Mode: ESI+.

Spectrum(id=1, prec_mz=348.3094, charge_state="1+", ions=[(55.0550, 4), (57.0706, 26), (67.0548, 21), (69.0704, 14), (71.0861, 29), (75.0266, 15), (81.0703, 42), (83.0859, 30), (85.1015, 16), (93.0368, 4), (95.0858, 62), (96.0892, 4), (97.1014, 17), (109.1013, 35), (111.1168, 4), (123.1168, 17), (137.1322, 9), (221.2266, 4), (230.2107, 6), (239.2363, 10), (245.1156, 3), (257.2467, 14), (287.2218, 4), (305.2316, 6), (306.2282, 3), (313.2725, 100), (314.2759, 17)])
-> Level 3: C19H38O4 | [M+NH4]+ | MG 16:0 or isomer. Branching and the place of the chain on the backbone are not determined. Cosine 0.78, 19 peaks. Retention 11.4 min.
Annotated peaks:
- 71.0861 C5H11+
- 81.0703 C6H9+
- 83.0859 C6H11+
- 85.1015 C6H13+
- 95.0858 C7H11+
- 97.1014 C7H13+
- 109.1013 C8H13+
- 111.1168 C8H15+
- 123.1168 C9H15+
- 137.1322 C10H17+
- 239.2363 C16H31O+ loss of C3H11NO3
- 257.2467 C16H33O2+ loss of C3H9NO2
- 313.2725 C19H37O3+ loss of H2O + NH3

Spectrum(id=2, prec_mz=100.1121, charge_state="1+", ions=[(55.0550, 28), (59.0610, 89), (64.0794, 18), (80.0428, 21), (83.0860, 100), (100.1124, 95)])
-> Ion formula C6H14N+; adduct and structure open. Retention 11.6 min.
Annotated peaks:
- 55.0550 C4H7+ loss of C2H7N
- 83.0860 C6H11+ loss of NH3
- 100.1124 precursor

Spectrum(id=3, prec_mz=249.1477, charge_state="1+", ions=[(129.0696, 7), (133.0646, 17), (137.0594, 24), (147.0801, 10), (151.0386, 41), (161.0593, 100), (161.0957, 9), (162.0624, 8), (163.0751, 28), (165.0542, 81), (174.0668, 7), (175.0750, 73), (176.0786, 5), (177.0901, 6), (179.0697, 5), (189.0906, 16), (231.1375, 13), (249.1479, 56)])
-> Ion formula C15H21O3+; adduct and structure open. Retention 11.6 min.
Annotated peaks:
- 129.0696 C10H9+ loss of C5H12O3
- 133.0646 C9H9O+ loss of C6H12O2
- 137.0594 C8H9O2+ loss of C7H12O
- 147.0801 C10H11O+ loss of C5H10O2
- 151.0386 C8H7O3+ loss of C7H14
- 161.0593 C10H9O2+ loss of C5H12O
- 161.0957 C11H13O+ loss of C4H8O2
- 163.0751 C10H11O2+ loss of C5H10O
- 165.0542 C9H9O3+ loss of C6H12
- 175.0750 C11H11O2+ loss of C4H10O
- 177.0901 C11H13O2+ loss of C4H8O
- 179.0697 C10H11O3+ loss of C5H10
- 189.0906 C12H13O2+ loss of C3H8O
- 231.1375 C15H19O2+ loss of H2O
- 249.1479 precursor

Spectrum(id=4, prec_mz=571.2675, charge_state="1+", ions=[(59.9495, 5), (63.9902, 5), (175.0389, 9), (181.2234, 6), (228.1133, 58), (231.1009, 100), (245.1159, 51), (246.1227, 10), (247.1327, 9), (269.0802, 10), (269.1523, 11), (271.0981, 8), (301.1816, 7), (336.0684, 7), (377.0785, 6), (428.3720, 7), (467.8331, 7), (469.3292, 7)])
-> No annotation. Retention 11.8 min.

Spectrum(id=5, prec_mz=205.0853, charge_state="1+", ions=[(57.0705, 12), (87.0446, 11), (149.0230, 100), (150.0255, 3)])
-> Ion formula C12H13O3+; adduct and structure open. Retention 11.8 min.
Annotated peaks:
- 57.0705 C4H9+ loss of C8H4O3
- 87.0446 C4H7O2+ loss of C8H6O
- 149.0230 C8H5O3+ loss of C4H8

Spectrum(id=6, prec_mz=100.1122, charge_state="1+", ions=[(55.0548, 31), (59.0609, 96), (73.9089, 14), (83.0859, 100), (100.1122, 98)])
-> Ion formula C6H14N+; adduct and structure open. Likely class: Organonitrogen compounds. Retention 11.9 min.
Annotated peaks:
- 55.0548 C4H7+ loss of C2H7N
- 83.0859 C6H11+ loss of NH3
- 100.1122 precursor

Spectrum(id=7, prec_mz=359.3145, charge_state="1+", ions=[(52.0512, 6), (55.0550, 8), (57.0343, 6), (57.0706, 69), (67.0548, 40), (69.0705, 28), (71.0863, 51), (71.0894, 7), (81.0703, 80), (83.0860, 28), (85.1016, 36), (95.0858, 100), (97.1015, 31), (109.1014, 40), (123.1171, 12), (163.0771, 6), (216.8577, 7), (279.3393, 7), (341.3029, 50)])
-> MG 18:0, C21H42O4, [M+H]+ (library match). (monoacylglycerol). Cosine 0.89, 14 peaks. Retention 12.0 min.
Annotated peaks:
- 55.0550 C4H7+
- 57.0343 C3H5O+
- 57.0706 C4H9+
- 67.0548 C5H7+
- 69.0705 C5H9+
- 71.0863 C5H11+
- 81.0703 C6H9+
- 83.0860 C6H11+
- 85.1016 C6H13+
- 95.0858 C7H11+
- 97.1015 C7H13+
- 109.1014 C8H13+
- 123.1171 C9H15+

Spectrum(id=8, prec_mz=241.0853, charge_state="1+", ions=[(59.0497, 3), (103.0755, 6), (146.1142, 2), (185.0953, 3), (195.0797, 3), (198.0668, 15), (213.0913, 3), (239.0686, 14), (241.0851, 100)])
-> Ion formula C15H13O3+; adduct and structure open. Retention 12.0 min.
Annotated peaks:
- 59.0497 C3H7O+ loss of C12H6O2
- 185.0953 C13H13O+ loss of C2O2
- 195.0797 C14H11O+ loss of CH2O2
- 198.0668 C13H10O2+•
- 213.0913 C14H13O2+ loss of CO
- 241.0851 precursor

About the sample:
The study covers: Bacteria, Fungi
Instrument: Q Exactive Plus
Material: building material coupon swab
Setting: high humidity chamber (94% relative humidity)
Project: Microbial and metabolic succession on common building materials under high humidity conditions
Tags: metabolomics, built environment
